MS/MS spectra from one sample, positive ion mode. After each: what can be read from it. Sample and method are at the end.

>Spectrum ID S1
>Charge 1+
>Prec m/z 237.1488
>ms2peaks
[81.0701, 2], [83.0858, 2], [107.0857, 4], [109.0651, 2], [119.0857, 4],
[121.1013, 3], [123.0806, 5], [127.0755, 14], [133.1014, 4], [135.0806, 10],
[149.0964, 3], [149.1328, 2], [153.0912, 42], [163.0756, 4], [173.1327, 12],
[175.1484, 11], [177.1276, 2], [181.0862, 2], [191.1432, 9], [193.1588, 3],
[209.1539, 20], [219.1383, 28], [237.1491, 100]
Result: Likely formula C14H20O3 ([M+H]+, ion C14H21O3+). RT = 593 s.
Peak assignments: 237.1491 = precursor; 219.1383 = C14H19O2+ loss of H2O; 209.1539 = C13H21O2+ loss of CO; 193.1588 = C13H21O+ loss of CO2; 191.1432 = C13H19O+ loss of CH2O2; 181.0862 = C10H13O3+ loss of C4H8; 177.1276 = C12H17O+ loss of C2H4O2; 175.1484 = C13H19+ loss of CH2O3; 173.1327 = C13H17+ loss of CH2O2 + H2O; 163.0756 = C10H11O2+ loss of C4H10O; 153.0912 = C9H13O2+ loss of C5H8O; 149.1328 = C11H17+ loss of C3H4O3; 149.0964 = C10H13O+ loss of C4H8O2; 135.0806 = C9H11O+; 133.1014 = C10H13+; 127.0755 = C7H11O2+; 123.0806 = C8H11O+; 121.1013 = C9H13+; 119.0857 = C9H11+; 109.0651 = C7H9O+; 107.0857 = C8H11+; 83.0858 = C6H11+; 81.0701 = C6H9+

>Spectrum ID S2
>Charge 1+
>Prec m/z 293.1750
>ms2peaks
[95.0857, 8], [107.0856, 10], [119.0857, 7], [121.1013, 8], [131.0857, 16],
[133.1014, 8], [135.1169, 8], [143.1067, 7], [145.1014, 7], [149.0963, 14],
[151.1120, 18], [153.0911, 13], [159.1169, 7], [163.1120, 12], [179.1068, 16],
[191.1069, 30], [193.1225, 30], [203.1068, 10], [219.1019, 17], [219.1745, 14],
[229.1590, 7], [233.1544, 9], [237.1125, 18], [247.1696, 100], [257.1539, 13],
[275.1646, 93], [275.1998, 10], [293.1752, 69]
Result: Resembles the [M+H-H2O]+ spectrum of artemisinin (CC1CCC2C(C)C(=O)OC3OC4(C)CCC1C32OO4, m/z 265.1434); the precursor differs by +C2H4. That gives C17H25O4+. The formula is firmer than the structure. RT = 585 s.
Peak assignments: 293.1752 = precursor; 275.1646 = C17H23O3+ loss of H2O; 257.1539 = C17H21O2+ loss of 2 H2O; 247.1696 = C16H23O2+ loss of CH2O2; 233.1544 = C15H21O2+ loss of C2H4O2; 229.1590 = C16H21O+ loss of CH2O2 + H2O; 219.1745 = C15H23O+ loss of C2H2O3; 193.1225 = C12H17O2+; 191.1069 = C12H15O2+; 179.1068 = C11H15O2+; 163.1120 = C11H15O+; 159.1169 = C12H15+; 153.0911 = C9H13O2+; 151.1120 = C10H15O+; 149.0963 = C10H13O+; 145.1014 = C11H13+; 135.1169 = C10H15+; 133.1014 = C10H13+; 131.0857 = C10H11+; 121.1013 = C9H13+; 119.0857 = C9H11+; 107.0856 = C8H11+; 95.0857 = C7H11+

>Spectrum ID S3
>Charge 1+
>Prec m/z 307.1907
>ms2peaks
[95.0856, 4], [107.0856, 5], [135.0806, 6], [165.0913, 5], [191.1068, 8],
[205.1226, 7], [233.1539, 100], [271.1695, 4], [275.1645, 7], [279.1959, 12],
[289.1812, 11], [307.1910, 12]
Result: Ion formula C18H27O4+; adduct and structure open. RT = 606 s.
Peak assignments: 307.1910 = precursor; 289.1812 = C18H25O3+ loss of H2O; 279.1959 = C17H27O3+ loss of CO; 275.1645 = C17H23O3+ loss of CH4O; 271.1695 = C18H23O2+ loss of 2 H2O; 233.1539 = C15H21O2+ loss of C3H6O2; 205.1226 = C13H17O2+; 191.1068 = C12H15O2+; 165.0913 = C10H13O2+; 135.0806 = C9H11O+; 107.0856 = C8H11+; 95.0856 = C7H11+

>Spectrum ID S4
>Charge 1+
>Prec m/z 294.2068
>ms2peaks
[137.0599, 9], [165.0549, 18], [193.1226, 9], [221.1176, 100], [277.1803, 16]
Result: Ion formula C17H28NO3+; adduct and structure open. RT = 609 s.
Peak assignments: 277.1803 = C17H25O3+ loss of NH3; 221.1176 = C13H17O3+ loss of C4H11N; 193.1226 = C12H17O2+; 165.0549 = C9H9O3+; 137.0599 = C8H9O2+

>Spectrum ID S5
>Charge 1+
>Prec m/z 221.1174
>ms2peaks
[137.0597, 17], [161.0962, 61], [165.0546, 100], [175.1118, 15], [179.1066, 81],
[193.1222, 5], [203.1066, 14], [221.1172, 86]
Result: Ion formula C13H17O3+; adduct and structure open. RT = 617 s.
Peak assignments: 221.1172 = precursor; 203.1066 = C13H15O2+ loss of H2O; 193.1222 = C12H17O2+ loss of CO; 179.1066 = C11H15O2+ loss of C2H2O; 175.1118 = C12H15O+ loss of CH2O2; 165.0546 = C9H9O3+ loss of C4H8; 161.0962 = C11H13O+ loss of C2H4O2; 137.0597 = C8H9O2+ loss of C5H8O

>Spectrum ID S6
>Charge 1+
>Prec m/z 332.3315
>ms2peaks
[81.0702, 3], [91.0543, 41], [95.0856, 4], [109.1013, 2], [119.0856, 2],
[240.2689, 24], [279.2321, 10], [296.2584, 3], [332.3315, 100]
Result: Benzyl-dimethyl-tetradecylammonium, CCCCCCCCCCCCCC[N+](C)(C)Cc1ccccc1 or a close isomer (C23H42N, [M]+). Likely class: Benzene and substituted derivatives. RT = 610 s.
Peak assignments: 332.3315 = precursor; 240.2689 = C16H34N+ loss of C7H8; 119.0856 = C9H11+; 109.1013 = C8H13+; 95.0856 = C7H11+; 91.0543 = C7H7+; 81.0702 = C6H9+
Possible structures for C23H42N [M]+ (probability): Benzyl-dimethyl-tetradecylammonium, CCCCCCCCCCCCCC[N+](C)(C)Cc1ccccc1, p=91%; not listed, p=9%

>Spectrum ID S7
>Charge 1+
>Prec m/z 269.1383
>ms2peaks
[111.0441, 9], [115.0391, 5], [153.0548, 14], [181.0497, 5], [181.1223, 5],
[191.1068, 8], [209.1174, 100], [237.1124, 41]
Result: Ion formula C14H21O5+; adduct and structure open. RT = 601 s.
Peak assignments: 237.1124 = C13H17O4+ loss of CH4O; 209.1174 = C12H17O3+ loss of C2H4O2; 191.1068 = C12H15O2+ loss of C2H6O3; 181.1223 = C11H17O2+ loss of C3H4O3; 181.0497 = C9H9O4+ loss of C5H12O; 153.0548 = C8H9O3+; 115.0391 = C5H7O3+; 111.0441 = C6H7O2+

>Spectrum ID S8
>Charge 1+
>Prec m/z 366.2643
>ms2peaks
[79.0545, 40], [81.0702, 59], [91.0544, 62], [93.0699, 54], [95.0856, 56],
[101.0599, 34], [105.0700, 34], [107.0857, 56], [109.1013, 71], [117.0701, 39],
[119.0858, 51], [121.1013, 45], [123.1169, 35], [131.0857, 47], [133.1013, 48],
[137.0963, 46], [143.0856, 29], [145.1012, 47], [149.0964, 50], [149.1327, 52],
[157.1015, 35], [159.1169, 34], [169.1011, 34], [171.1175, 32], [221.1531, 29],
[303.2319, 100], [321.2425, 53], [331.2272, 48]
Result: Likely formula C21H32O4 ([M+NH4]+, ion C21H36NO4+). RT = 609 s.
Peak assignments: 331.2272 = C21H31O3+ loss of H2O + NH3; 321.2425 = C20H33O3+ loss of CH3NO; 303.2319 = C20H31O2+ loss of CH5NO2; 221.1531 = C14H21O2+; 171.1175 = C13H15+; 169.1011 = C13H13+; 159.1169 = C12H15+; 157.1015 = C12H13+; 149.1327 = C11H17+; 149.0964 = C10H13O+; 145.1012 = C11H13+; 143.0856 = C11H11+; 137.0963 = C9H13O+; 133.1013 = C10H13+; 131.0857 = C10H11+; 123.1169 = C9H15+; 121.1013 = C9H13+; 119.0858 = C9H11+; 117.0701 = C9H9+; 109.1013 = C8H13+; 107.0857 = C8H11+; 105.0700 = C8H9+; 101.0599 = C5H9O2+; 95.0856 = C7H11+; 93.0699 = C7H9+; 91.0544 = C7H7+; 81.0702 = C6H9+; 79.0545 = C6H7+

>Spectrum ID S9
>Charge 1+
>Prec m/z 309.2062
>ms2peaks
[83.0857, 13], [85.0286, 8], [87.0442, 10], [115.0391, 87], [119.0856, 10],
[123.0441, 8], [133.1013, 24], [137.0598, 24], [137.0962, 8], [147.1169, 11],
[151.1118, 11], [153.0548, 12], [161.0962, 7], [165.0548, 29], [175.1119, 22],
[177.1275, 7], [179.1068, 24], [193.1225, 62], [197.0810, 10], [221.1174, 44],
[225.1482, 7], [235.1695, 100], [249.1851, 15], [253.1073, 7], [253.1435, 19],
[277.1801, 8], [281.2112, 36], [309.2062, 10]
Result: Ion formula C18H29O4+; adduct and structure open. RT = 611 s.
Peak assignments: 309.2062 = precursor; 281.2112 = C17H29O3+ loss of CO; 277.1801 = C17H25O3+ loss of CH4O; 253.1435 = C14H21O4+ loss of C4H8; 249.1851 = C16H25O2+ loss of C2H4O2; 235.1695 = C15H23O2+ loss of C3H6O2; 225.1482 = C13H21O3+ loss of C5H8O; 221.1174 = C13H17O3+ loss of C5H12O; 197.0810 = C10H13O4+; 193.1225 = C12H17O2+; 179.1068 = C11H15O2+; 177.1275 = C12H17O+; 175.1119 = C12H15O+; 165.0548 = C9H9O3+; 161.0962 = C11H13O+; 153.0548 = C8H9O3+; 151.1118 = C10H15O+; 147.1169 = C11H15+; 137.0962 = C9H13O+; 137.0598 = C8H9O2+; 133.1013 = C10H13+; 123.0441 = C7H7O2+; 119.0856 = C9H11+; 115.0391 = C5H7O3+; 87.0442 = C4H7O2+; 85.0286 = C4H5O2+; 83.0857 = C6H11+

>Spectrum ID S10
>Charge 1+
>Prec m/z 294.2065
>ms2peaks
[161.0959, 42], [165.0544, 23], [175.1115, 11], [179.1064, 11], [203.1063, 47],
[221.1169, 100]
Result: Ion formula C17H28NO3+; adduct and structure open. Likely class: Benzene and substituted derivatives. RT = 616 s.
Peak assignments: 221.1169 = C13H17O3+ loss of C4H11N; 179.1064 = C11H15O2+; 175.1115 = C12H15O+; 165.0544 = C9H9O3+; 161.0959 = C11H13O+

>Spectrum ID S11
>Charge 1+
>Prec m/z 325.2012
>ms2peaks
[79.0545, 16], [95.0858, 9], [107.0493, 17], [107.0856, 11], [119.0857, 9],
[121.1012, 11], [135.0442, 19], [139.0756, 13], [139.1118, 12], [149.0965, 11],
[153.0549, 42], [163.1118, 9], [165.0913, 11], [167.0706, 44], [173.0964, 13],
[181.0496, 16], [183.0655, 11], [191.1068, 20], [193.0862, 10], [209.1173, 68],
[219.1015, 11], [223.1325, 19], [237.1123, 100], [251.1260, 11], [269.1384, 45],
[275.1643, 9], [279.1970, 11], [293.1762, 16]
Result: Ion formula C18H29O5+; adduct and structure open. RT = 587 s.
Peak assignments: 275.1643 = C17H23O3+ loss of CH6O2; 269.1384 = C14H21O5+ loss of C4H8; 237.1123 = C13H17O4+ loss of C5H12O; 223.1325 = C13H19O3+; 209.1173 = C12H17O3+; 193.0862 = C11H13O3+; 191.1068 = C12H15O2+; 183.0655 = C9H11O4+; 181.0496 = C9H9O4+; 173.0964 = C12H13O+; 167.0706 = C9H11O3+; 165.0913 = C10H13O2+; 163.1118 = C11H15O+; 153.0549 = C8H9O3+; 149.0965 = C10H13O+; 139.1118 = C9H15O+; 139.0756 = C8H11O2+; 135.0442 = C8H7O2+; 121.1012 = C9H13+; 119.0857 = C9H11+; 107.0856 = C8H11+; 107.0493 = C7H7O+; 95.0858 = C7H11+; 79.0545 = C6H7+

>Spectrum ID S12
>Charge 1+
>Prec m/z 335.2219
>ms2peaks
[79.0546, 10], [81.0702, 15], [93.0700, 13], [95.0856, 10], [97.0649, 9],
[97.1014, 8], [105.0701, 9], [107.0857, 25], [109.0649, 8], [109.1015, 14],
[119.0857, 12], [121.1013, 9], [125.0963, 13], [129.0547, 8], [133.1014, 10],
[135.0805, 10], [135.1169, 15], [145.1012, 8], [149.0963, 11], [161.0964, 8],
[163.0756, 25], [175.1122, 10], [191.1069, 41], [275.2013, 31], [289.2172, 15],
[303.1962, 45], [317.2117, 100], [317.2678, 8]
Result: Ion formula C20H31O4+; adduct and structure open. RT = 622 s.
Peak assignments: 317.2117 = C20H29O3+ loss of H2O; 303.1962 = C19H27O3+ loss of CH4O; 289.2172 = C19H29O2+ loss of CH2O2; 275.2013 = C18H27O2+ loss of C2H4O2; 191.1069 = C12H15O2+; 175.1122 = C12H15O+; 163.0756 = C10H11O2+; 161.0964 = C11H13O+; 149.0963 = C10H13O+; 145.1012 = C11H13+; 135.1169 = C10H15+; 135.0805 = C9H11O+; 133.1014 = C10H13+; 129.0547 = C6H9O3+; 125.0963 = C8H13O+; 121.1013 = C9H13+; 119.0857 = C9H11+; 109.1015 = C8H13+; 109.0649 = C7H9O+; 107.0857 = C8H11+; 105.0701 = C8H9+; 97.1014 = C7H13+; 97.0649 = C6H9O+; 95.0856 = C7H11+; 93.0700 = C7H9+; 81.0702 = C6H9+; 79.0546 = C6H7+

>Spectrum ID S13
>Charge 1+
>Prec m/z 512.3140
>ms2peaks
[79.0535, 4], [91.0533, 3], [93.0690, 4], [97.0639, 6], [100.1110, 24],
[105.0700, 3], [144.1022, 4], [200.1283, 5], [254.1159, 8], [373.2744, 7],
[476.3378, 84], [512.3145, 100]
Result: No confident match or formula. RT = 589 s

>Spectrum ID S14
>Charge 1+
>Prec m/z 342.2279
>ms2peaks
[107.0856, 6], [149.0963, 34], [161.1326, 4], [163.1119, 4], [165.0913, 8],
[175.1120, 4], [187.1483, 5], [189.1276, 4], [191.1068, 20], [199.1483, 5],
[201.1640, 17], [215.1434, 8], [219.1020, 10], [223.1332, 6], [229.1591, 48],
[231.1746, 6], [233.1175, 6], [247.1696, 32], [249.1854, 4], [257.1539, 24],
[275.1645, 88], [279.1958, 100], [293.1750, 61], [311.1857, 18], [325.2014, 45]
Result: Likely formula C18H28O5 ([M+NH4]+, ion C18H32NO5+). RT = 596 s.
Peak assignments: 325.2014 = C18H29O5+ loss of NH3; 311.1857 = C17H27O5+ loss of CH5N; 293.1750 = C17H25O4+ loss of CH7NO; 279.1958 = C17H27O3+ loss of CH5NO2; 275.1645 = C17H23O3+ loss of CH9NO2; 257.1539 = C17H21O2+ loss of CH11NO3; 249.1854 = C16H25O2+ loss of C2H7NO3; 247.1696 = C16H23O2+ loss of C2H9NO3; 231.1746 = C16H23O+; 229.1591 = C16H21O+; 223.1332 = C13H19O3+; 215.1434 = C15H19O+; 201.1640 = C15H21+; 199.1483 = C15H19+; 187.1483 = C14H19+; 175.1120 = C12H15O+; 165.0913 = C10H13O2+; 163.1119 = C11H15O+; 161.1326 = C12H17+; 149.0963 = C10H13O+; 107.0856 = C8H11+

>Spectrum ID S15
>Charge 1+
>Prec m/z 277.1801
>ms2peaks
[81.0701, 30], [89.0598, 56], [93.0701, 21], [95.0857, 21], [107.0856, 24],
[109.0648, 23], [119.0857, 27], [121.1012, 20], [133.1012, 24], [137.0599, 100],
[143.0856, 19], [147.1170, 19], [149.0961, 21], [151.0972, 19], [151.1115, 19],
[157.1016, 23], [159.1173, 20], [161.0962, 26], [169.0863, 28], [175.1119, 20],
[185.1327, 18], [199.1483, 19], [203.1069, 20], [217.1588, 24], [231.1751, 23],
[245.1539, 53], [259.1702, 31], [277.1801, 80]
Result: Ion formula C17H25O3+; adduct and structure open. RT = 596 s.
Peak assignments: 277.1801 = precursor; 259.1702 = C17H23O2+ loss of H2O; 245.1539 = C16H21O2+ loss of CH4O; 231.1751 = C16H23O+ loss of CH2O2; 217.1588 = C15H21O+ loss of C2H4O2; 203.1069 = C13H15O2+ loss of C4H10O; 199.1483 = C15H19+ loss of C2H6O3; 185.1327 = C14H17+ loss of C3H8O3; 175.1119 = C12H15O+; 169.0863 = C9H13O3+; 161.0962 = C11H13O+; 159.1173 = C12H15+; 157.1016 = C12H13+; 151.1115 = C10H15O+; 149.0961 = C10H13O+; 147.1170 = C11H15+; 143.0856 = C11H11+; 137.0599 = C8H9O2+; 133.1012 = C10H13+; 121.1012 = C9H13+; 119.0857 = C9H11+; 109.0648 = C7H9O+; 107.0856 = C8H11+; 95.0857 = C7H11+; 93.0701 = C7H9+; 81.0701 = C6H9+

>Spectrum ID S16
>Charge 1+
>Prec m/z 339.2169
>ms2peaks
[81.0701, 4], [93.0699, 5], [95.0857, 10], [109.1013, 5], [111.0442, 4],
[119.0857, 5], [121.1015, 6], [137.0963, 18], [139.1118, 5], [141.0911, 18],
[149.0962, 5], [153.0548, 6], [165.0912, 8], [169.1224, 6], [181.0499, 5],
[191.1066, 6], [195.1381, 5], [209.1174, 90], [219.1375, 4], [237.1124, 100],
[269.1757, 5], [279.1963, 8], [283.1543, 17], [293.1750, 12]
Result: Ion formula C19H31O5+; adduct and structure open. RT = 616 s.
Peak assignments: 293.1750 = C17H25O4+ loss of C2H6O; 283.1543 = C15H23O5+ loss of C4H8; 279.1963 = C17H27O3+ loss of C2H4O2; 269.1757 = C15H25O4+ loss of C4H6O; 237.1124 = C13H17O4+; 219.1375 = C14H19O2+; 209.1174 = C12H17O3+; 195.1381 = C12H19O2+; 191.1066 = C12H15O2+; 181.0499 = C9H9O4+; 169.1224 = C10H17O2+; 165.0912 = C10H13O2+; 153.0548 = C8H9O3+; 149.0962 = C10H13O+; 141.0911 = C8H13O2+; 139.1118 = C9H15O+; 137.0963 = C9H13O+; 121.1015 = C9H13+; 119.0857 = C9H11+; 111.0442 = C6H7O2+; 109.1013 = C8H13+; 95.0857 = C7H11+; 93.0699 = C7H9+; 81.0701 = C6H9+

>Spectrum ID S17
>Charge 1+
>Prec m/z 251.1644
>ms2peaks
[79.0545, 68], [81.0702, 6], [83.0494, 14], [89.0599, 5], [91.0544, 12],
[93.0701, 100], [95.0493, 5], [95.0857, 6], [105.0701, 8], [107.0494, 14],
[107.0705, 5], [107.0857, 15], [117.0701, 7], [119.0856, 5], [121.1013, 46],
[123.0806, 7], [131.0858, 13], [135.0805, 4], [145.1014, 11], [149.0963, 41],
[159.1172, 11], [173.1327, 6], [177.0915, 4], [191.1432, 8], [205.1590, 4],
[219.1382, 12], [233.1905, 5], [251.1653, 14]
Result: Ion formula C15H23O3+; adduct and structure open. Possibly formed in the source. RT = 592 s.
Peak assignments: 251.1653 = precursor; 219.1382 = C14H19O2+ loss of CH4O; 205.1590 = C14H21O+ loss of CH2O2; 191.1432 = C13H19O+ loss of C2H4O2; 177.0915 = C11H13O2+ loss of C4H10O; 173.1327 = C13H17+ loss of C2H6O3; 159.1172 = C12H15+ loss of C3H8O3; 149.0963 = C10H13O+; 145.1014 = C11H13+; 135.0805 = C9H11O+; 131.0858 = C10H11+; 123.0806 = C8H11O+; 121.1013 = C9H13+; 119.0856 = C9H11+; 117.0701 = C9H9+; 107.0857 = C8H11+; 107.0705 = C4H11O3+; 107.0494 = C7H7O+; 105.0701 = C8H9+; 95.0857 = C7H11+; 95.0493 = C6H7O+; 93.0701 = C7H9+; 91.0544 = C7H7+; 83.0494 = C5H7O+; 81.0702 = C6H9+; 79.0545 = C6H7+

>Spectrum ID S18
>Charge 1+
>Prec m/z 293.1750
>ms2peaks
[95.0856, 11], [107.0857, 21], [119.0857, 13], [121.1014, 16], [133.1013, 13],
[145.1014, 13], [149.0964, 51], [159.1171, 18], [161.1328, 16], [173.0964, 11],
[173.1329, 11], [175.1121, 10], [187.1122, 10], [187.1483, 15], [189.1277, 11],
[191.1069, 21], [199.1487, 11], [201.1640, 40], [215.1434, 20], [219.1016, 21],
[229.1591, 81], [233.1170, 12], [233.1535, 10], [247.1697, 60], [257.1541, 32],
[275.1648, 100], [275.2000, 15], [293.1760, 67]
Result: Ion formula C17H25O4+; adduct and structure open. RT = 595 s.
Peak assignments: 293.1760 = precursor; 275.1648 = C17H23O3+ loss of H2O; 257.1541 = C17H21O2+ loss of 2 H2O; 247.1697 = C16H23O2+ loss of CH2O2; 233.1535 = C15H21O2+ loss of C2H4O2; 233.1170 = C14H17O3+ loss of C3H8O; 229.1591 = C16H21O+ loss of CH2O2 + H2O; 219.1016 = C13H15O3+ loss of C4H10O; 215.1434 = C15H19O+ loss of C2H6O3; 201.1640 = C15H21+ loss of C2H4O4; 199.1487 = C15H19+ loss of C2H6O4; 191.1069 = C12H15O2+; 189.1277 = C13H17O+; 187.1483 = C14H19+; 187.1122 = C13H15O+; 175.1121 = C12H15O+; 173.1329 = C13H17+; 173.0964 = C12H13O+; 161.1328 = C12H17+; 159.1171 = C12H15+; 149.0964 = C10H13O+; 145.1014 = C11H13+; 133.1013 = C10H13+; 121.1014 = C9H13+; 119.0857 = C9H11+; 107.0857 = C8H11+; 95.0856 = C7H11+

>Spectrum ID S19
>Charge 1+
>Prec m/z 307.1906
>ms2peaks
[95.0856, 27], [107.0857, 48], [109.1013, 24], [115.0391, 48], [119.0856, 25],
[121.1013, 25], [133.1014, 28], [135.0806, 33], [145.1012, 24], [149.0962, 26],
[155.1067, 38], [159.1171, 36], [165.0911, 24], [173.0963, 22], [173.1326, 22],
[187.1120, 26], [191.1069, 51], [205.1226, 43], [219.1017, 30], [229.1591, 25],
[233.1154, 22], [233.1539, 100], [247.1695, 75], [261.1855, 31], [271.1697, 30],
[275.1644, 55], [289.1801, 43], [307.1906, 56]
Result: Ion formula C18H27O4+; adduct and structure open. RT = 590 s.
Peak assignments: 307.1906 = precursor; 289.1801 = C18H25O3+ loss of H2O; 275.1644 = C17H23O3+ loss of CH4O; 271.1697 = C18H23O2+ loss of 2 H2O; 261.1855 = C17H25O2+ loss of CH2O2; 247.1695 = C16H23O2+ loss of C2H4O2; 233.1539 = C15H21O2+ loss of C3H6O2; 229.1591 = C16H21O+ loss of C2H6O3; 219.1017 = C13H15O3+ loss of C5H12O; 205.1226 = C13H17O2+; 191.1069 = C12H15O2+; 187.1120 = C13H15O+; 173.1326 = C13H17+; 173.0963 = C12H13O+; 165.0911 = C10H13O2+; 159.1171 = C12H15+; 155.1067 = C9H15O2+; 149.0962 = C10H13O+; 145.1012 = C11H13+; 135.0806 = C9H11O+; 133.1014 = C10H13+; 121.1013 = C9H13+; 119.0856 = C9H11+; 115.0391 = C5H7O3+; 109.1013 = C8H13+; 107.0857 = C8H11+; 95.0856 = C7H11+

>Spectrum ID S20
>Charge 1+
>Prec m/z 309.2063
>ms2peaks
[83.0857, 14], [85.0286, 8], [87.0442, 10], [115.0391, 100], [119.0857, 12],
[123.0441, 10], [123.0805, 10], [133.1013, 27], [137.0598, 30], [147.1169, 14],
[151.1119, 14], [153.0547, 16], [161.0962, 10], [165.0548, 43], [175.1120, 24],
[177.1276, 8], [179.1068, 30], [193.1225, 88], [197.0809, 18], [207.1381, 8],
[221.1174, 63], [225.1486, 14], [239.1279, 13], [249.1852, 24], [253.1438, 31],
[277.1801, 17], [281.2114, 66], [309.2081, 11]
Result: Ion formula C18H29O4+; adduct and structure open. RT = 587 s.
Peak assignments: 309.2081 = precursor; 281.2114 = C17H29O3+ loss of CO; 277.1801 = C17H25O3+ loss of CH4O; 253.1438 = C14H21O4+ loss of C4H8; 249.1852 = C16H25O2+ loss of C2H4O2; 239.1279 = C13H19O4+ loss of C5H10; 225.1486 = C13H21O3+ loss of C5H8O; 221.1174 = C13H17O3+ loss of C5H12O; 207.1381 = C13H19O2+; 197.0809 = C10H13O4+; 193.1225 = C12H17O2+; 179.1068 = C11H15O2+; 177.1276 = C12H17O+; 175.1120 = C12H15O+; 165.0548 = C9H9O3+; 161.0962 = C11H13O+; 153.0547 = C8H9O3+; 151.1119 = C10H15O+; 147.1169 = C11H15+; 137.0598 = C8H9O2+; 133.1013 = C10H13+; 123.0805 = C8H11O+; 123.0441 = C7H7O2+; 119.0857 = C9H11+; 115.0391 = C5H7O3+; 87.0442 = C4H7O2+; 85.0286 = C4H5O2+; 83.0857 = C6H11+

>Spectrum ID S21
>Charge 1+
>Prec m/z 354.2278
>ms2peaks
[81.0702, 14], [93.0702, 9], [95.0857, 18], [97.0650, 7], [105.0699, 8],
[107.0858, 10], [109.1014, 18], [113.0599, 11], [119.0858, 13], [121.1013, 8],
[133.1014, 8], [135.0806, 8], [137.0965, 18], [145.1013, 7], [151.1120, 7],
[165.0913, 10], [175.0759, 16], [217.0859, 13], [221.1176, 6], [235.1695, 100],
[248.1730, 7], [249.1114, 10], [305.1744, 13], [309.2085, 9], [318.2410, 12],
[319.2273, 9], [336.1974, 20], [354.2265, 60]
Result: Ion formula C19H32NO5+; adduct and structure open. RT = 610 s.
Peak assignments: 354.2265 = precursor; 305.1744 = C18H25O4+ loss of CH7NO; 235.1695 = C15H23O2+; 221.1176 = C13H17O3+; 175.0759 = C11H11O2+; 165.0913 = C10H13O2+; 151.1120 = C10H15O+; 145.1013 = C11H13+; 137.0965 = C9H13O+; 135.0806 = C9H11O+; 133.1014 = C10H13+; 121.1013 = C9H13+; 119.0858 = C9H11+; 113.0599 = C6H9O2+; 109.1014 = C8H13+; 107.0858 = C8H11+; 105.0699 = C8H9+; 97.0650 = C6H9O+; 95.0857 = C7H11+; 93.0702 = C7H9+; 81.0702 = C6H9+

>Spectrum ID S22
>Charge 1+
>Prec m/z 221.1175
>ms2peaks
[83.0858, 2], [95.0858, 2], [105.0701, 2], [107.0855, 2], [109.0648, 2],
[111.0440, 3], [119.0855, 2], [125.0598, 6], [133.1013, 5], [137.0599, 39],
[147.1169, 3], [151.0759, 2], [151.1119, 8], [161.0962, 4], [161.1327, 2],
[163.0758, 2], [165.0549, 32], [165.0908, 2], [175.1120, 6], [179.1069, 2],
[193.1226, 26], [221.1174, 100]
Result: Ion formula C13H17O3+; adduct and structure open. RT = 608 s.
Peak assignments: 221.1174 = precursor; 193.1226 = C12H17O2+ loss of CO; 179.1069 = C11H15O2+ loss of C2H2O; 175.1120 = C12H15O+ loss of CH2O2; 165.0908 = C10H13O2+ loss of C3H4O; 165.0549 = C9H9O3+ loss of C4H8; 163.0758 = C10H11O2+ loss of C3H6O; 161.0962 = C11H13O+ loss of C2H4O2; 151.1119 = C10H15O+ loss of C3H2O2; 151.0759 = C9H11O2+ loss of C4H6O; 147.1169 = C11H15+ loss of C2H2O3; 137.0599 = C8H9O2+ loss of C5H8O; 133.1013 = C10H13+ loss of C3H4O3; 125.0598 = C7H9O2+ loss of C6H8O; 119.0855 = C9H11+; 111.0440 = C6H7O2+; 109.0648 = C7H9O+; 107.0855 = C8H11+; 105.0701 = C8H9+; 95.0858 = C7H11+; 83.0858 = C6H11+

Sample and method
Source given for the study: Ocean Environmental Samples
MS platform: Q Exactive
Setting: ocean, CCE P2107 cruise
Method: Q Exactive
Project: 220420 CCEP2107JA EnvMetabOrbi
Tags: Ocean
